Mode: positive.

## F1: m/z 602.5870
m=67.0547;h=5 <C5H7+>
m=81.0700;h=11 <C6H9+>
m=95.0855;h=13 <C7H11+>
m=250.2549;h=5
m=262.2527;h=100 <C18H32N+>
m=263.2574;h=5
m=264.2701;h=18
m=280.2637;h=11 <C18H34NO+>
ID: Ion formula C40H76NO2+; adduct and structure open. Class: Fatty Acyls. Elutes at 9.8 min.

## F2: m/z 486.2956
m=176.9920;h=43 <C3H7NaO5P+>
m=195.0039;h=7 <C3H9NaO6P+>
m=195.1151;h=4
m=443.2538;h=100 <C21H41NaO6P+>
m=486.2967;h=18 <precursor>
ID: Ion formula C23H46NNaO6P+; adduct and structure open. Class: Glycerophospholipids. Elutes at 6.5 min.

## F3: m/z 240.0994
m=86.0966;h=65 <C5H12N+>
m=124.9999;h=59 <C2H6O4P+>
m=181.0261;h=43 <C5H10O5P+>
m=240.0996;h=100 <precursor>
ID: Ion formula C8H19NO5P+; adduct and structure open. Class: Organic phosphoric acids and derivatives. May be an in-source fragment. Elutes at 6.1 min.

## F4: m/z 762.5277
m=86.0966;h=12 <C5H12N+>
m=89.0597;h=12
m=133.0860;h=8
m=184.0734;h=100 <C5H15NO4P+>
m=185.0765;h=11
ID: Ion C40H77NO10P+, likely [M+H]+ of C40H76NO10P; structure open. Class: Glycerophospholipids. Elutes at 7.6 min.

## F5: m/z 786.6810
m=86.0964;h=6
m=184.0732;h=100 <C9H12O4+•>
m=266.2839;h=5 <C18H36N+>
m=284.2947;h=12 <C18H38NO+>
m=340.3566;h=6 <C22H46NO+>
m=606.6176;h=16 <C40H80NO2+>
ID: [M+H]+ of HexCer 40:0;O2, C46H91NO8; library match, given at the level the spectrum supports. Belongs to hexosylceramide. Elutes at 9.4 min.

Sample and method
Organism: Mus musculus
MS platform: Q Exactive
Preparation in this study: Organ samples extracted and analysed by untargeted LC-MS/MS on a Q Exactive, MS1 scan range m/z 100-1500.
Run details: material: lung; sex: female
Title: ABX 3D Mouse Plates 22-28
